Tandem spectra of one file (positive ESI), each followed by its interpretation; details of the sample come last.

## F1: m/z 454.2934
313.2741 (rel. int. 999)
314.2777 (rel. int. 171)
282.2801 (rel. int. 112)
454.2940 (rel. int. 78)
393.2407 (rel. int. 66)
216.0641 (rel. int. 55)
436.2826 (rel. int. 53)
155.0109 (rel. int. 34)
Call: LPE 16:0, C21H44NO7P, [M+H]+; lysophosphatidylethanolamine by its class-specific fragments. RT 254 s.
Peaks:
m/z 216.0641 C5H15NO6P+
m/z 282.2801 C18H36NO+
m/z 313.2741 C19H37O3+
m/z 393.2407 C19H38O6P+ (C2H7NO lost)
m/z 436.2826 C21H43NO6P+ (H2O lost)
m/z 454.2940 C21H45NO7P+ (precursor)

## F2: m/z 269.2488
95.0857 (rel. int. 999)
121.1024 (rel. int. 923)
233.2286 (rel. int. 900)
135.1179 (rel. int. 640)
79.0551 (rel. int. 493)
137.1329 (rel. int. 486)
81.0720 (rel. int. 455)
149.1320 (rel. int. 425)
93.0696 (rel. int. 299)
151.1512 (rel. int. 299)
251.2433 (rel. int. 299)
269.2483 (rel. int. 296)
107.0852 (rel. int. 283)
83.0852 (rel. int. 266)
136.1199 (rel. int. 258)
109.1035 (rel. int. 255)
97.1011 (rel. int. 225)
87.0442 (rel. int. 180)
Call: Composition C17H33O2+; not identified further. RT 258 s.
Peaks:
m/z 79.0551 C6H7+
m/z 83.0852 C6H11+
m/z 87.0442 C4H7O2+
m/z 93.0696 C7H9+
m/z 95.0857 C7H11+
m/z 97.1011 C7H13+
m/z 107.0852 C8H11+
m/z 121.1024 C9H13+
m/z 135.1179 C10H15+
m/z 137.1329 C10H17+
m/z 233.2286 C17H29+ (2 H2O lost)
m/z 269.2483 C17H33O2+ (precursor)

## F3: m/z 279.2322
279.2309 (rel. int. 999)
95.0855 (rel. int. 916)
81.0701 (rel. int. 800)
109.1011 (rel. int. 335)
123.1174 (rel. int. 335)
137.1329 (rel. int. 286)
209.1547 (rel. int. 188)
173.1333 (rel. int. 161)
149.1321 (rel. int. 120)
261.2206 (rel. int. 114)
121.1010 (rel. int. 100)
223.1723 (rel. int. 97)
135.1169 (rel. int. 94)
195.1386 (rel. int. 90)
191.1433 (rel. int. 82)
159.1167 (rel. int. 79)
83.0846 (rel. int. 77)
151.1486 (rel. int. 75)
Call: [M+H]+ of C18H30O2. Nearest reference: FA 18:3; the fit is partial. RT 265 s.
Peaks:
m/z 81.0701 C6H9+
m/z 83.0846 C6H11+
m/z 95.0855 C7H11+
m/z 109.1011 C8H13+
m/z 121.1010 C9H13+
m/z 123.1174 C9H15+
m/z 135.1169 C10H15+
m/z 137.1329 C10H17+
m/z 149.1321 C11H17+
m/z 151.1486 C11H19+
m/z 191.1433 C13H19O+ (C5H12O lost)
m/z 195.1386 C12H19O2+ (C6H12 lost)
m/z 209.1547 C13H21O2+ (C5H10 lost)
m/z 261.2206 C18H29O+ (H2O lost)
m/z 279.2309 C18H31O2+ (precursor)

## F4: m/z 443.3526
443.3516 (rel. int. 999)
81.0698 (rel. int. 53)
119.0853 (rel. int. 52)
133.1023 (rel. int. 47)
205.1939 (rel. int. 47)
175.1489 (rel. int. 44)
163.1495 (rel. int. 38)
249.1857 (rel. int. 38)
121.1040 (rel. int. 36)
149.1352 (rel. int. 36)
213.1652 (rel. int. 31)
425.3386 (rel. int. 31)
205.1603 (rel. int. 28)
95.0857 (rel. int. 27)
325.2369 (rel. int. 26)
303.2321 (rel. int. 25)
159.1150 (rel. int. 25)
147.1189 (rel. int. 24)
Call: Composition C29H47O3+; not identified further. RT 270 s.
Peaks:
m/z 81.0698 C6H9+
m/z 95.0857 C7H11+
m/z 119.0853 C9H11+
m/z 133.1023 C10H13+
m/z 163.1495 C12H19+
m/z 175.1489 C13H19+
m/z 205.1603 C14H21O+
m/z 213.1652 C16H21+
m/z 249.1857 C16H25O2+
m/z 303.2321 C20H31O2+
m/z 443.3516 C29H47O3+ (precursor)

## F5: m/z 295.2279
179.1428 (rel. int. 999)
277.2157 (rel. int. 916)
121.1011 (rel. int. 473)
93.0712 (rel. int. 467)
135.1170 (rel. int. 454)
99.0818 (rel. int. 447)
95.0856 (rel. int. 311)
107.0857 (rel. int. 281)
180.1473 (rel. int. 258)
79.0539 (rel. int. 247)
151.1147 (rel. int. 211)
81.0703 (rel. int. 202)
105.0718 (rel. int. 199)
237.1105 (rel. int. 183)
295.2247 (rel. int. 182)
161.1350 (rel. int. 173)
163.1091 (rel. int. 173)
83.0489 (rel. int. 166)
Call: [M+H]+ of C18H30O3. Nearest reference: FA 18:3;O; the fit is partial. Belongs to fatty acid. RT 272 s.
Peaks:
m/z 79.0539 C6H7+
m/z 81.0703 C6H9+
m/z 93.0712 C7H9+
m/z 95.0856 C7H11+
m/z 99.0818 C6H11O+
m/z 107.0857 C8H11+
m/z 121.1011 C9H13+
m/z 135.1170 C10H15+
m/z 179.1428 C12H19O+
m/z 277.2157 C18H29O2+ (H2O lost)
m/z 295.2247 C18H31O3+ (precursor)

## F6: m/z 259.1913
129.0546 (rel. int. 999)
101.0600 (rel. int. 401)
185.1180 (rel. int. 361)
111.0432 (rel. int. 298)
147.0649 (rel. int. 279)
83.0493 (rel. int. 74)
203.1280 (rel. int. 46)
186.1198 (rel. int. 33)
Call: Putatively dibutyladipate (C14H26O4, [M+H]+): O=C(CCCCC(=O)OCCCC)OCCCC. Belongs to Lipids and lipid-like molecules / Fatty Acyls. RT 274 s.
Peaks:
m/z 83.0493 C5H7O+
m/z 101.0600 C5H9O2+ from *C(=O)OCCCC
m/z 111.0432 C6H7O2+
m/z 129.0546 C6H9O3+
m/z 147.0649 C6H11O4+
m/z 185.1180 C10H17O3+ from *C(=O)CCCCC(=O)OCCCC
m/z 203.1280 C10H19O4+ from *OC(=O)CCCCC(=O)OCCCC

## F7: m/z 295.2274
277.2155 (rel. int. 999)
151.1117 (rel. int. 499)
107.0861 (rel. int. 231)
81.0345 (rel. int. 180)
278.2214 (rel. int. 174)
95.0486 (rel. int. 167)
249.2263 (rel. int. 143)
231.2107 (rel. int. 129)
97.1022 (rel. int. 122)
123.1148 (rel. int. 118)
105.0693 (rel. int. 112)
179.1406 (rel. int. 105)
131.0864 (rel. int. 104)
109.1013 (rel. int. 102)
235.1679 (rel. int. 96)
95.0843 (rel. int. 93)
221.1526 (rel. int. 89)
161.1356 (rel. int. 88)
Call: Composition C18H31O3+; not identified further. RT 277 s.
Peaks:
m/z 81.0345 C5H5O+
m/z 95.0486 C6H7O+
m/z 97.1022 C7H13+
m/z 105.0693 C8H9+
m/z 107.0861 C8H11+
m/z 109.1013 C8H13+
m/z 131.0864 C10H11+
m/z 151.1117 C10H15O+
m/z 221.1526 C14H21O2+ (C4H10O lost)
m/z 231.2107 C17H27+ (CH2O2 + H2O lost)
m/z 277.2155 C18H29O2+ (H2O lost)

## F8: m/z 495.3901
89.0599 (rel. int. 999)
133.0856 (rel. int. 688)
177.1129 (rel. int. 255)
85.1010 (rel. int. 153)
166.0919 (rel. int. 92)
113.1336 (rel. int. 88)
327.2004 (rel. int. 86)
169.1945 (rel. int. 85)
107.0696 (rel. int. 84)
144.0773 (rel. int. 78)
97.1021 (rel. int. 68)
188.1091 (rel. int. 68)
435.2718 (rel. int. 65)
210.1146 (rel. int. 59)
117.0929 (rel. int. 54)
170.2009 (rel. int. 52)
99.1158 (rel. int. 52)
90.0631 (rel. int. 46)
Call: C26H55O8+; most likely C26H54O8 as [M+H]+. No structure assigned. Likely class: Organooxygen compounds. RT 282 s.
Peaks:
m/z 85.1010 C6H13+
m/z 89.0599 C4H9O2+
m/z 97.1021 C7H13+
m/z 107.0696 C4H11O3+
m/z 113.1336 C8H17+
m/z 133.0856 C6H13O3+
m/z 169.1945 C12H25+
m/z 177.1129 C8H17O4+
m/z 327.2004 C14H31O8+
Structure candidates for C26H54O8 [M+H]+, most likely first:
Dodecylheptaglycol, CCCCCCCCCCCCOCCOCCOCCOCCOCCOCCOCCO (0.49)
other (0.51)

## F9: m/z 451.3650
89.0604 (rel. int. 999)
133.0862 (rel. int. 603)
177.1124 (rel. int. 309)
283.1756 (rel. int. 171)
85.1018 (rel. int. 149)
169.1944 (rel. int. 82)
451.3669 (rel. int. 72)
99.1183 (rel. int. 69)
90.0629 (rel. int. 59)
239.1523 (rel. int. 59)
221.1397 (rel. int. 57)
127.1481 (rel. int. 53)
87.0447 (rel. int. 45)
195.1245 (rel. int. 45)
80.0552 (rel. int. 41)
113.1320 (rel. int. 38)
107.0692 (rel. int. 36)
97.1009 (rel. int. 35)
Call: Composition C24H51O7+; not identified further. Likely class: Organooxygen compounds. RT 284 s.
Peaks:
m/z 85.1018 C6H13+
m/z 87.0447 C4H7O2+
m/z 99.1183 C7H15+
m/z 127.1481 C9H19+
m/z 169.1944 C12H25+
m/z 195.1245 C8H19O5+
m/z 283.1756 C12H27O7+
m/z 451.3669 C24H51O7+ (precursor)

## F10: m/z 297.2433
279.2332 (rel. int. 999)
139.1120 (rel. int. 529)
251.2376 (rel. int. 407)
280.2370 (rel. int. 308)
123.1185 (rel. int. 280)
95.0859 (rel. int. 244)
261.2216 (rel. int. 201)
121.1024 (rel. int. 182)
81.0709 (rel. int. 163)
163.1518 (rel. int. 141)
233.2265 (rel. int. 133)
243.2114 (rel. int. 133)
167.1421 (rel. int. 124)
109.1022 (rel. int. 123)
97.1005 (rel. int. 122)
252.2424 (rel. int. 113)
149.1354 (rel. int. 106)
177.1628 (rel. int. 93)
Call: C18H33O3+; most likely C18H32O3 as [M+H]+. No structure assigned. RT 291 s.
Peaks:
m/z 81.0709 C6H9+
m/z 95.0859 C7H11+
m/z 97.1005 C7H13+
m/z 109.1022 C8H13+
m/z 121.1024 C9H13+
m/z 139.1120 C9H15O+
m/z 233.2265 C17H29+ (CH2O2 + H2O lost)
m/z 243.2114 C18H27+ (3 H2O lost)
m/z 251.2376 C17H31O+ (CH2O2 lost)
m/z 261.2216 C18H29O+ (2 H2O lost)
m/z 279.2332 C18H31O2+ (H2O lost)

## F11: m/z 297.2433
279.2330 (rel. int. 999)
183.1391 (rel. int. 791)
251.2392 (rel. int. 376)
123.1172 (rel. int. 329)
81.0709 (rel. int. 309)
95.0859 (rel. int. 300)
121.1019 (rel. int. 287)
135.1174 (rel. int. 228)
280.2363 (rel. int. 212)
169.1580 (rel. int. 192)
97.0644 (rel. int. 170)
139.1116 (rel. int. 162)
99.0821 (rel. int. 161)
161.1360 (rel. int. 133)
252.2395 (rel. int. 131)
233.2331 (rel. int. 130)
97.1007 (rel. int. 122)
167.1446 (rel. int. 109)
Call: Composition C18H33O3+; not identified further. RT 292 s.
Peaks:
m/z 81.0709 C6H9+
m/z 95.0859 C7H11+
m/z 97.0644 C6H9O+
m/z 97.1007 C7H13+
m/z 121.1019 C9H13+
m/z 123.1172 C9H15+
m/z 135.1174 C10H15+
m/z 139.1116 C9H15O+
m/z 167.1446 C11H19O+
m/z 169.1580 C11H21O+
m/z 183.1391 C11H19O2+
m/z 251.2392 C17H31O+ (CH2O2 lost)
m/z 279.2330 C18H31O2+ (H2O lost)

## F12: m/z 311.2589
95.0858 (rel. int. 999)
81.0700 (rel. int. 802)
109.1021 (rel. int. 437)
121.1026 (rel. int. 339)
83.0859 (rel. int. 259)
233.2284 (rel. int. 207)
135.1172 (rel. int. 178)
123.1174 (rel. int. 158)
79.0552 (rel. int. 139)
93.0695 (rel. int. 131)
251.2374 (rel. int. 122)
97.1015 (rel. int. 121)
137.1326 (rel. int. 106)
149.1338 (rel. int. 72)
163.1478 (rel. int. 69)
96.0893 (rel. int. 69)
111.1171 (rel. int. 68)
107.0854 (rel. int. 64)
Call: Composition C19H35O3+; not identified further. RT 295 s.
Peaks:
m/z 79.0552 C6H7+
m/z 81.0700 C6H9+
m/z 83.0859 C6H11+
m/z 93.0695 C7H9+
m/z 95.0858 C7H11+
m/z 97.1015 C7H13+
m/z 107.0854 C8H11+
m/z 109.1021 C8H13+
m/z 111.1171 C8H15+
m/z 121.1026 C9H13+
m/z 123.1174 C9H15+
m/z 135.1172 C10H15+
m/z 137.1326 C10H17+
m/z 149.1338 C11H17+
m/z 163.1478 C12H19+
m/z 233.2284 C17H29+ (C2H6O3 lost)
m/z 251.2374 C17H31O+ (C2H4O2 lost)

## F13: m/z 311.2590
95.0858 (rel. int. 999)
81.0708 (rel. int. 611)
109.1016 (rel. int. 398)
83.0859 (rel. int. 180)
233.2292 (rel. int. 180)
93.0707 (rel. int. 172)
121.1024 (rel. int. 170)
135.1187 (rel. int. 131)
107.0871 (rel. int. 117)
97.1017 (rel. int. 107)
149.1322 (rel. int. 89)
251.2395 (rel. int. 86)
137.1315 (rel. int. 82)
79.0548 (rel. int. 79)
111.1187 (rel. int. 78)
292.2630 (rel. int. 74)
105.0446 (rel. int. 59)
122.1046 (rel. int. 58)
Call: Composition C19H35O3+; not identified further. Likely class: Fatty Acyls. RT 296 s.
Peaks:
m/z 79.0548 C6H7+
m/z 81.0708 C6H9+
m/z 83.0859 C6H11+
m/z 93.0707 C7H9+
m/z 95.0858 C7H11+
m/z 97.1017 C7H13+
m/z 109.1016 C8H13+
m/z 121.1024 C9H13+
m/z 149.1322 C11H17+

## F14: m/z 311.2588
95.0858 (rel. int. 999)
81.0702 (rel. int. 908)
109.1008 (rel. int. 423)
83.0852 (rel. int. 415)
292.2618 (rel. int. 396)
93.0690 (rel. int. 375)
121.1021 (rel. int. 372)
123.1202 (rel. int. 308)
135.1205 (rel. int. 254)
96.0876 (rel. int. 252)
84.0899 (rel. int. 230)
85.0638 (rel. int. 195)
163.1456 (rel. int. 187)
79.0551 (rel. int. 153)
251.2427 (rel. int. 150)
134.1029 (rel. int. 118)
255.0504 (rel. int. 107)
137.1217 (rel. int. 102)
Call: Composition C19H35O3+; not identified further. This ion alone may not settle the call. RT 297 s.
Peaks:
m/z 79.0551 C6H7+
m/z 81.0702 C6H9+
m/z 83.0852 C6H11+
m/z 93.0690 C7H9+
m/z 95.0858 C7H11+
m/z 109.1008 C8H13+
m/z 121.1021 C9H13+

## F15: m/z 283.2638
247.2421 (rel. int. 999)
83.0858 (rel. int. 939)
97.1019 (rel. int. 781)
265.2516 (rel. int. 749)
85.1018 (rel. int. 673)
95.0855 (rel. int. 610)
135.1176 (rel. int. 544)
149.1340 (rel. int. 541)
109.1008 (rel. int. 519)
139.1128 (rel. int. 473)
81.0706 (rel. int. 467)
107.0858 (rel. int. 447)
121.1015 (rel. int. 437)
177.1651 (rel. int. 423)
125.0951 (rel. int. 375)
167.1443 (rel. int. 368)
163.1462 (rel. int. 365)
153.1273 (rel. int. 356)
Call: Composition C18H35O2+; not identified further. RT 298 s.
Peaks:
m/z 81.0706 C6H9+
m/z 83.0858 C6H11+
m/z 85.1018 C6H13+
m/z 95.0855 C7H11+
m/z 97.1019 C7H13+
m/z 107.0858 C8H11+
m/z 109.1008 C8H13+
m/z 121.1015 C9H13+
m/z 135.1176 C10H15+
m/z 139.1128 C9H15O+
m/z 149.1340 C11H17+
m/z 153.1273 C10H17O+
m/z 167.1443 C11H19O+
m/z 247.2421 C18H31+ (2 H2O lost)
m/z 265.2516 C18H33O+ (H2O lost)

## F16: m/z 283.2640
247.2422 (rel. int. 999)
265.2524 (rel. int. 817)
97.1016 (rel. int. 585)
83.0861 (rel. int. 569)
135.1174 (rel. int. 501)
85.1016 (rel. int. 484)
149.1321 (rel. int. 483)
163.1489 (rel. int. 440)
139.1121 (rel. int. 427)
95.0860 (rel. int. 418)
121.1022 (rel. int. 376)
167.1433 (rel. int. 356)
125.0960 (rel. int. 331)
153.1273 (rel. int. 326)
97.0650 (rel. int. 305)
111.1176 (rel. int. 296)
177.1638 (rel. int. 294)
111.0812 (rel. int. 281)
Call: Composition C18H35O2+; not identified further. RT 299 s.
Peaks:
m/z 83.0861 C6H11+
m/z 85.1016 C6H13+
m/z 95.0860 C7H11+
m/z 97.0650 C6H9O+
m/z 97.1016 C7H13+
m/z 111.0812 C7H11O+
m/z 111.1176 C8H15+
m/z 121.1022 C9H13+
m/z 125.0960 C8H13O+
m/z 135.1174 C10H15+
m/z 139.1121 C9H15O+
m/z 149.1321 C11H17+
m/z 153.1273 C10H17O+
m/z 167.1433 C11H19O+
m/z 247.2422 C18H31+ (2 H2O lost)
m/z 265.2524 C18H33O+ (H2O lost)

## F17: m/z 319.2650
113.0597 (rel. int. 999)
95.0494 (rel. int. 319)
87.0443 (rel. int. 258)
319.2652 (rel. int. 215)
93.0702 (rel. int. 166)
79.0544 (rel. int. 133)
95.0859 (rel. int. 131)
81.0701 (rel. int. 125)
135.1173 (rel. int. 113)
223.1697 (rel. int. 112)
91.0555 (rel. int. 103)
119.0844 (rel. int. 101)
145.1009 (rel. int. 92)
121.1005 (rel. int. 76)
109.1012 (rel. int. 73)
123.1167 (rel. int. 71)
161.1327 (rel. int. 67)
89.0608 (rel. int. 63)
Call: Composition C21H35O2+; not identified further. RT 299 s.
Peaks:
m/z 79.0544 C6H7+
m/z 81.0701 C6H9+
m/z 87.0443 C4H7O2+
m/z 91.0555 C7H7+
m/z 93.0702 C7H9+
m/z 95.0494 C6H7O+
m/z 95.0859 C7H11+
m/z 109.1012 C8H13+
m/z 113.0597 C6H9O2+
m/z 121.1005 C9H13+
m/z 123.1167 C9H15+
m/z 135.1173 C10H15+
m/z 145.1009 C11H13+
m/z 161.1327 C12H17+
m/z 223.1697 C14H23O2+ (C7H12 lost)
m/z 319.2652 C21H35O2+ (precursor)

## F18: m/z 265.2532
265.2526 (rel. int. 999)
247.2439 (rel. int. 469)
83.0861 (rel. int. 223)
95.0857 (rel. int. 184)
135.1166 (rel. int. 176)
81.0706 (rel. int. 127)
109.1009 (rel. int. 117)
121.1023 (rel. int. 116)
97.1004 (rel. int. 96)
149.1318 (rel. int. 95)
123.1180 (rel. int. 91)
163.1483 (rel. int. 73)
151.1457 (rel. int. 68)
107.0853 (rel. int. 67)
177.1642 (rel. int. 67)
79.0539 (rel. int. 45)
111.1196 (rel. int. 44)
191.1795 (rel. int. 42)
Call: Composition C18H33O+; not identified further. Likely class: Fatty Acyls. May be an in-source fragment of F15. RT 299 s.
Peaks:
m/z 79.0539 C6H7+
m/z 81.0706 C6H9+
m/z 83.0861 C6H11+
m/z 95.0857 C7H11+
m/z 97.1004 C7H13+
m/z 107.0853 C8H11+
m/z 109.1009 C8H13+
m/z 121.1023 C9H13+
m/z 123.1180 C9H15+
m/z 135.1166 C10H15+
m/z 149.1318 C11H17+
m/z 163.1483 C12H19+
m/z 177.1642 C13H21+ (C5H12O lost)
m/z 191.1795 C14H23+ (C4H10O lost)
m/z 247.2439 C18H31+ (H2O lost)
m/z 265.2526 C18H33O+ (precursor)

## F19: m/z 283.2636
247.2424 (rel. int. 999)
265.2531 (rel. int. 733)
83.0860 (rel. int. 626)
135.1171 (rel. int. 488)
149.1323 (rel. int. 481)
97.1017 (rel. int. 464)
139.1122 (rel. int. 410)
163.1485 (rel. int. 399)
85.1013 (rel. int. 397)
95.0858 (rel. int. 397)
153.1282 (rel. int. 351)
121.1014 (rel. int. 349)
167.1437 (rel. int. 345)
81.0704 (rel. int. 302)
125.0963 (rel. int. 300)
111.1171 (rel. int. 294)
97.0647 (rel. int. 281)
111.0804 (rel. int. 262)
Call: Composition C18H35O2+; not identified further. RT 300 s.
Peaks:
m/z 81.0704 C6H9+
m/z 83.0860 C6H11+
m/z 85.1013 C6H13+
m/z 95.0858 C7H11+
m/z 97.0647 C6H9O+
m/z 97.1017 C7H13+
m/z 111.0804 C7H11O+
m/z 111.1171 C8H15+
m/z 121.1014 C9H13+
m/z 125.0963 C8H13O+
m/z 135.1171 C10H15+
m/z 139.1122 C9H15O+
m/z 149.1323 C11H17+
m/z 153.1282 C10H17O+
m/z 167.1437 C11H19O+
m/z 247.2424 C18H31+ (2 H2O lost)
m/z 265.2531 C18H33O+ (H2O lost)

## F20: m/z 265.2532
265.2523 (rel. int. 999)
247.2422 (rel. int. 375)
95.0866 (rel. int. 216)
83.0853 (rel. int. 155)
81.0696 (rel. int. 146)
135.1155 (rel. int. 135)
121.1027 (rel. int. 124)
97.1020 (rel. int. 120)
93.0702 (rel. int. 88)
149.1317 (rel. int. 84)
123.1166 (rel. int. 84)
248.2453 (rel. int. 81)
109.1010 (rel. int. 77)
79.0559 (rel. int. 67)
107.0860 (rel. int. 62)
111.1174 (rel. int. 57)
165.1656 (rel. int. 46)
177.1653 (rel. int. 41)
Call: Composition C18H33O+; not identified further. Likely class: Fatty Acyls. RT 300 s.
Peaks:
m/z 81.0696 C6H9+
m/z 83.0853 C6H11+
m/z 93.0702 C7H9+
m/z 95.0866 C7H11+
m/z 97.1020 C7H13+
m/z 107.0860 C8H11+
m/z 109.1010 C8H13+
m/z 111.1174 C8H15+
m/z 123.1166 C9H15+
m/z 149.1317 C11H17+
m/z 177.1653 C13H21+ (C5H12O lost)
m/z 247.2422 C18H31+ (H2O lost)
m/z 265.2523 C18H33O+ (precursor)

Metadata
Sample origin: Homo sapiens
Instrument: maXis
Preparation in this study: Fecal extracts analysed by untargeted LC-MS/MS on a Bruker maXis qTOF mass spectrometer.
Sample metadata: plant types per week: fewer than 5; material: feces; method: maXis qTOF LC-MS/MS
Title: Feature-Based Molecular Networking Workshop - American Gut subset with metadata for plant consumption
Tags: AMG, workshop, feature-based molecular networking
